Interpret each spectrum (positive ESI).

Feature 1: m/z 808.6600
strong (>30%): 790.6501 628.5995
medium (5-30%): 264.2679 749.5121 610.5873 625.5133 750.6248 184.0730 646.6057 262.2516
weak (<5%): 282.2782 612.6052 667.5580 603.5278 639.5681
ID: Likely formula C48H89NO8 ([M+H]+, ion C48H90NO8+). Class: Sphingolipids. Estimated probability 0.97. Retention time: 7.6 min.
Peak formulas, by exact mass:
262.2516 = C18H32N+
264.2679 = C18H34N+
628.5995 = C42H78NO2+
750.6248 = C45H84NO7+
790.6501 = C48H88NO7+

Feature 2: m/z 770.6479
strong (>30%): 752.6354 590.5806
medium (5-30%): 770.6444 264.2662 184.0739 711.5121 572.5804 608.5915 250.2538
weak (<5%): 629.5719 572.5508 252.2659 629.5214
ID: Likely formula C45H87NO8 ([M+H]+, ion C45H88NO8+). Class: Sphingolipids. Estimated probability 0.99. Retention time: 7.7 min.
Peak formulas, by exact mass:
250.2538 = C17H32N+
572.5804 = C39H74NO+
629.5719 = C38H77O6+
752.6354 = C45H86NO7+
770.6444 = precursor

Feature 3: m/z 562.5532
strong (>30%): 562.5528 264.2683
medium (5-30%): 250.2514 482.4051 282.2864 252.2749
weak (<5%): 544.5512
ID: Level 3: Cer 37:1;O2 | C37H73NO3 | [M+H-H2O]+. Retention time: 7.8 min.
Peak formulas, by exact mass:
250.2514 = C17H32N+
264.2683 = C18H34N+
562.5528 = precursor

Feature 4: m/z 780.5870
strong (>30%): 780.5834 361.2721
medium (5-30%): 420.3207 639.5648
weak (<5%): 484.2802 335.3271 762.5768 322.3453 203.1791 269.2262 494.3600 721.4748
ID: Likely formula C45H82NO7P ([M+H]+, ion C45H83NO7P+). Class: Glycerophospholipids. Estimated probability 1.00. Retention time: 7.9 min.
Peak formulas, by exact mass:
322.3453 = C22H44N+
361.2721 = C23H37O3+
420.3207 = C22H47NO4P+
484.2802 = C25H43NO6P+
762.5768 = C45H81NO6P+
780.5834 = precursor

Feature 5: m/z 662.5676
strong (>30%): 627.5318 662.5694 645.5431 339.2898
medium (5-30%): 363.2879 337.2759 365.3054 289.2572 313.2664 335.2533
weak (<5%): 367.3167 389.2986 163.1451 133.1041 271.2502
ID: Ion formula C41H76NO5+; adduct and structure open. Class: Glycerolipids. Estimated probability 0.99. Retention time: 7.9 min.
Peak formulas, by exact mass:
339.2898 = C21H39O3+
363.2879 = C23H39O3+
365.3054 = C23H41O3+
627.5318 = C41H71O4+
645.5431 = C41H73O5+
662.5694 = precursor

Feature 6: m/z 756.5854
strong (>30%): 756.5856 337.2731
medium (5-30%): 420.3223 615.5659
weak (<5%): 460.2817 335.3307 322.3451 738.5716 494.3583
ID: Likely formula C43H82NO7P ([M+H]+, ion C43H83NO7P+). Class: Glycerophospholipids. Estimated probability 0.99. Retention time: 7.9 min.
Peak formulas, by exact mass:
335.3307 = C23H43O+
337.2731 = C21H37O3+
420.3223 = C22H47NO4P+
460.2817 = C23H43NO6P+
756.5856 = precursor

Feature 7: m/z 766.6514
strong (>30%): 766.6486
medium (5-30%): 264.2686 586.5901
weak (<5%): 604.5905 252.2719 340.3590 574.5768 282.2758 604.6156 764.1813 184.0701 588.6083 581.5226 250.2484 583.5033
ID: Likely formula C46H89NO8 ([M+H-H2O]+, ion C46H88NO7+). Estimated probability 0.91. Retention time: 7.9 min.
Peak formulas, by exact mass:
264.2686 = C18H34N+
340.3590 = C22H46NO+
586.5901 = C40H76NO+
588.6083 = C40H78NO+
766.6486 = precursor

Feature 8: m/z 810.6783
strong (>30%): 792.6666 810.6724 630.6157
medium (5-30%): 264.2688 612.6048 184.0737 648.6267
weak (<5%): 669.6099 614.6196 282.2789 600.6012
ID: C48H91NO8, [M+H]+: HexCer 18:1;O2/24:1 or an isomer (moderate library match). Class: hexosylceramide. Retention time: 8.0 min.
Peak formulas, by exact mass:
264.2688 = C18H34N+
282.2789 = C18H36NO+
614.6196 = C42H80NO+
630.6157 = C42H80NO2+
792.6666 = C48H90NO7+
810.6724 = precursor

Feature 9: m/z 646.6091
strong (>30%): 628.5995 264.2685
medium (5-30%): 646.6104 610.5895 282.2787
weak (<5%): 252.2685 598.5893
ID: ceramide; Cer 18:1;O2/24:2; C42H79NO3; [M+H]+. Double-bond positions are not determined. Retention time: 8.1 min.
Peak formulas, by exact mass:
252.2685 = C17H34N+
264.2685 = C18H34N+
282.2787 = C18H36NO+
610.5895 = C42H76NO+
628.5995 = C42H78NO2+
646.6104 = precursor

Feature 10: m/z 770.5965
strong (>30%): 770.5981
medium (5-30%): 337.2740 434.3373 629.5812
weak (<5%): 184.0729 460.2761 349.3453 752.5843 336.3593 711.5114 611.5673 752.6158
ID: Ion formula C44H85NO7P+; adduct and structure open. Class: Glycerophospholipids. Estimated probability 0.92. Retention time: 8.2 min.
Peak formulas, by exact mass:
184.0729 = C5H15NO4P+
337.2740 = C21H37O3+
349.3453 = C24H45O+
434.3373 = C23H49NO4P+
770.5981 = precursor

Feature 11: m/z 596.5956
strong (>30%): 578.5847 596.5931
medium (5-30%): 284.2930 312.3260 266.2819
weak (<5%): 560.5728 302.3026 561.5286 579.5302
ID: Lipid Cer 38:0;O2 (C38H77NO3, [M+H]+), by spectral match. Class: ceramide. Retention time: 8.2 min.
Peak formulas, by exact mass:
266.2819 = C18H36N+
284.2930 = C18H38NO+
312.3260 = C20H42NO+
560.5728 = C38H74NO+
578.5847 = C38H76NO2+
596.5931 = precursor

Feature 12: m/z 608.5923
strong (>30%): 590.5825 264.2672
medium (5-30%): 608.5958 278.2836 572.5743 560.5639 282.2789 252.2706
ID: Level 3: Cer 39:1;O2 | C39H77NO3 | [M+H]+. Retention time: 8.2 min.
Peak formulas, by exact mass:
264.2672 = C18H34N+
278.2836 = C19H36N+
282.2789 = C18H36NO+
572.5743 = C39H74NO+
590.5825 = C39H76NO2+
608.5958 = precursor

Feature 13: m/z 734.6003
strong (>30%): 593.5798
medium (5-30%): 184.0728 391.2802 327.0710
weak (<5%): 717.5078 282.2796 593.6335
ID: Ion formula C41H85NO7P+; adduct and structure open. Class: Glycerophospholipids. Estimated probability 1.00. Retention time: 8.2 min.
Peak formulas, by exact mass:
184.0728 = C5H15NO4P+

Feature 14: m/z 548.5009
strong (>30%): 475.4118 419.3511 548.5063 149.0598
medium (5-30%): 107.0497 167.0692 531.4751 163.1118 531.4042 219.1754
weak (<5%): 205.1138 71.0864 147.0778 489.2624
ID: Ion formula C35H66NO3+; adduct and structure open. Class: Fatty Acyls. Estimated probability 1.00. Retention time: 8.3 min.
Peak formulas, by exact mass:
107.0497 = C7H7O+
149.0598 = C9H9O2+
163.1118 = C11H15O+
167.0692 = C9H11O3+
219.1754 = C15H23O+
419.3511 = C27H47O3+
475.4118 = C31H55O3+
531.4751 = C35H63O3+
548.5063 = precursor

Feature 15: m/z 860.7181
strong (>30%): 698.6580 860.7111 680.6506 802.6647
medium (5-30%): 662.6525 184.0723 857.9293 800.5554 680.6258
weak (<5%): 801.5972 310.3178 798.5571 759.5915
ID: Likely formula C49H97NO10 ([M+H]+, ion C49H98NO10+). Class: Sphingolipids. Estimated probability 1.00. Retention time: 8.3 min.
Peak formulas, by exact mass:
680.6506 = C43H86NO4+
860.7111 = precursor

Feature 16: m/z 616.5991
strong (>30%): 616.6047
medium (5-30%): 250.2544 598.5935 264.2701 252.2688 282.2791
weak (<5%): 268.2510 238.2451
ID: Ion formula C41H78NO2+; adduct and structure open. Class: Sphingolipids. Estimated probability 0.99. Retention time: 8.3 min.
Peak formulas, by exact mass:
250.2544 = C17H32N+
252.2688 = C17H34N+
264.2701 = C18H34N+
282.2791 = C18H36NO+
598.5935 = C41H76NO+
616.6047 = precursor

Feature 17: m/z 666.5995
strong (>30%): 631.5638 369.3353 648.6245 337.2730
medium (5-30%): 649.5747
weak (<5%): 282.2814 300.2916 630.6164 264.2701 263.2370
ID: Level 3: DG 18:2_20:0 | C41H76O5 | [M+NH4]+. Retention time: 8.3 min.
Peak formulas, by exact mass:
282.2814 = C18H36NO+
337.2730 = C21H37O3+
369.3353 = C23H45O3+
631.5638 = C41H75O4+
649.5747 = C41H77O5+

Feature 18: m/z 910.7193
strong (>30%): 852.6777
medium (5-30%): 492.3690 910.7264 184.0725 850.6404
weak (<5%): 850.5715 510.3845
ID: No annotation. Retention time: 8.4 min.

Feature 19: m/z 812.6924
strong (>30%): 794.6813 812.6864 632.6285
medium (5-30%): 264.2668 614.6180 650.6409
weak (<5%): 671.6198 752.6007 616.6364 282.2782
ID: [M+H]+ of C48H93NO8. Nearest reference: HexCer 18:1;O2/24:0; the fit is partial. Compound class: hexosylceramide. Retention time: 8.4 min.
Peak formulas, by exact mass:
264.2668 = C18H34N+
282.2782 = C18H36NO+
616.6364 = C42H82NO+
632.6285 = C42H82NO2+
794.6813 = C48H92NO7+

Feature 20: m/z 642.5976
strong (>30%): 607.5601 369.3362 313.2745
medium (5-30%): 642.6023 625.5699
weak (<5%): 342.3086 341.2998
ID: Lipid: DG 16:0_20:0 (C39H76O5, [M+NH4]+). Retention time: 8.5 min.
Peak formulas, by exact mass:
313.2745 = C19H37O3+
369.3362 = C23H45O3+
642.6023 = precursor

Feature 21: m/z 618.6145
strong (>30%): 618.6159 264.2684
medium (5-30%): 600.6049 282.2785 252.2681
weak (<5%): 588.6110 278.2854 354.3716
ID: Ion formula C41H80NO2+; adduct and structure open. Class: Sphingolipids. Estimated probability 1.00. Retention time: 8.7 min.
Peak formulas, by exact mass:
252.2681 = C17H34N+
264.2684 = C18H34N+
282.2785 = C18H36NO+
588.6110 = C40H78NO+
600.6049 = C41H78NO+
618.6159 = precursor

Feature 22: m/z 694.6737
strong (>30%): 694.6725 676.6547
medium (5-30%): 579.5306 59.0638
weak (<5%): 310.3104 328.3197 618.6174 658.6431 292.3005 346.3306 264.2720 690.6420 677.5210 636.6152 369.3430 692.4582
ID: Likely formula C44H87NO4 ([M+H]+, ion C44H88NO4+). Class: Sphingolipids. Estimated probability 0.96. Retention time: 8.7 min.
Peak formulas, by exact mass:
292.3005 = C20H38N+
310.3104 = C20H40NO+
328.3197 = C20H42NO2+
579.5306 = C37H71O4+
618.6174 = C41H80NO2+
676.6547 = C44H86NO3+
694.6725 = precursor

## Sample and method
Sample metadata: run type: pooled QC
Project: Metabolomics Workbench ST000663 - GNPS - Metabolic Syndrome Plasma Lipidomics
Tags: Metabolomics Workbench, ST000663, MS analysis
MassIVE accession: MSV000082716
